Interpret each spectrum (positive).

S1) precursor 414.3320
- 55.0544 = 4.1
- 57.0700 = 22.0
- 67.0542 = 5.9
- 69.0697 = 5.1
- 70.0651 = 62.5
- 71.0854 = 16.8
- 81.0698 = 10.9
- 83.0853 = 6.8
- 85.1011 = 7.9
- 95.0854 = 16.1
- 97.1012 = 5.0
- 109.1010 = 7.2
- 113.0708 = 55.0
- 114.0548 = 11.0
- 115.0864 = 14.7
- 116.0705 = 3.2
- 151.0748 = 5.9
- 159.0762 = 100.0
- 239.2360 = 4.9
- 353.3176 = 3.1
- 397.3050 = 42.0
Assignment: C22H43N3O4, seen as [M+H]+. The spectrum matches Citrulline-C16:0, O=C(CCCCCCCCCCCCCCC)NC(CCCNC(N)=O)C(=O)O (MSI level 2). Chain isomers are possible. RT = 7.7 min.
Assigned peaks: 397.3050: C22H41N2O4+ loss of NH3 | 353.3176: C21H41N2O2+ loss of CH3NO2 | 159.0762: C6H11N2O3+ | 116.0705: C5H10NO2+ | 115.0864: C5H11N2O+ | 114.0548: C5H8NO2+ | 113.0708: C5H9N2O+ | 109.1010: C8H13+ | 97.1012: C7H13+ | 95.0854: C7H11+ | 85.1011: C6H13+ | 83.0853: C6H11+ | 81.0698: C6H9+ | 71.0854: C5H11+ | 70.0651: C4H8N+ | 69.0697: C5H9+ | 67.0542: C5H7+ | 57.0700: C4H9+ | 55.0544: C4H7+

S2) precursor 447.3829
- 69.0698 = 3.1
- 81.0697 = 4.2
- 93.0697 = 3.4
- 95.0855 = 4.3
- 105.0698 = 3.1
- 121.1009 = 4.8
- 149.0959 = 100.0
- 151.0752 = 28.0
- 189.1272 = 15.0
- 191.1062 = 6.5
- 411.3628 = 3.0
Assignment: Composition C29H51O3+; not identified further. RT = 7.7 min.
Assigned peaks: 191.1062: C12H15O2+ | 189.1272: C13H17O+ | 151.0752: C9H11O2+ | 149.0959: C10H13O+ | 121.1009: C9H13+ | 95.0855: C7H11+ | 81.0697: C6H9+

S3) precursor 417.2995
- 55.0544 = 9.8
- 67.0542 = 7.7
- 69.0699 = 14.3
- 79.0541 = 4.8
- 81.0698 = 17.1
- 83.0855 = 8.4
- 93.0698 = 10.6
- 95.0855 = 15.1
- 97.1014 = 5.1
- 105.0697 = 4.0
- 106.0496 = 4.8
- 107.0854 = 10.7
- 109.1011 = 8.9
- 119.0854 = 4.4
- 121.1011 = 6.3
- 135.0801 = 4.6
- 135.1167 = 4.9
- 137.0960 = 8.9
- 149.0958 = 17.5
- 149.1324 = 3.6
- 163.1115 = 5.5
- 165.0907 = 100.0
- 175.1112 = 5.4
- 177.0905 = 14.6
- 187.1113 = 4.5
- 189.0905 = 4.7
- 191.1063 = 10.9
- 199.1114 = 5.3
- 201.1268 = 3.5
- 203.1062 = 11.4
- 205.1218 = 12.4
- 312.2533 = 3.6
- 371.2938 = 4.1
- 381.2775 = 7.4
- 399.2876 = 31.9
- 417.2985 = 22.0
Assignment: Composition C26H41O4+; not identified further. Likely class: Prenol lipids. RT = 7.7 min.
Assigned peaks: 417.2985: C26H41O4+ precursor | 399.2876: C26H39O3+ loss of H2O | 381.2775: C26H37O2+ loss of 2 H2O | 371.2938: C25H39O2+ loss of CH2O2 | 205.1218: C13H17O2+ | 203.1062: C13H15O2+ | 199.1114: C14H15O+ | 191.1063: C12H15O2+ | 189.0905: C12H13O2+ | 187.1113: C13H15O+ | 177.0905: C11H13O2+ | 175.1112: C12H15O+ | 165.0907: C10H13O2+ | 163.1115: C11H15O+ | 149.0958: C10H13O+ | 137.0960: C9H13O+ | 135.1167: C10H15+ | 135.0801: C9H11O+ | 121.1011: C9H13+ | 119.0854: C9H11+ | 109.1011: C8H13+ | 107.0854: C8H11+ | 97.1014: C7H13+ | 95.0855: C7H11+ | 93.0698: C7H9+ | 83.0855: C6H11+ | 81.0698: C6H9+ | 79.0541: C6H7+ | 69.0699: C5H9+ | 67.0542: C5H7+ | 55.0544: C4H7+

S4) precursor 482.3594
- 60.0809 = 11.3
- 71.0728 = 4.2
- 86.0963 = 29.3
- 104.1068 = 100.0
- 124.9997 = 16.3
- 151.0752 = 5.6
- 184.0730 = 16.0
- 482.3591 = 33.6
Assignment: C24H52NO6P, seen as [M+H]+: LPC O-16:0. RT = 7.7 min.
Assigned peaks: 482.3591: C24H53NO6P+ precursor | 184.0730: C5H15NO4P+ | 124.9997: C2H6O4P+ | 104.1068: C5H14NO+ | 86.0963: C5H12N+ | 60.0809: C3H10N+

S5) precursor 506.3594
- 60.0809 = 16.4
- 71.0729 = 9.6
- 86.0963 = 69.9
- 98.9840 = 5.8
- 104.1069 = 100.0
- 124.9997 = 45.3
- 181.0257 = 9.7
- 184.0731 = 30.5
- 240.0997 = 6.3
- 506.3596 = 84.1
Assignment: C26H53NO6P+; most likely C26H52NO6P as [M+H]+. No structure assigned. RT = 7.7 min.
Assigned peaks: 506.3596: C26H53NO6P+ precursor | 240.0997: C8H19NO5P+ | 184.0731: C5H15NO4P+ | 181.0257: C5H10O5P+ | 124.9997: C2H6O4P+ | 104.1069: C5H14NO+ | 98.9840: H4O4P+ | 86.0963: C5H12N+ | 60.0809: C3H10N+

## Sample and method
Organism or sample type: Mus musculus
Instrument: Q Exactive
Study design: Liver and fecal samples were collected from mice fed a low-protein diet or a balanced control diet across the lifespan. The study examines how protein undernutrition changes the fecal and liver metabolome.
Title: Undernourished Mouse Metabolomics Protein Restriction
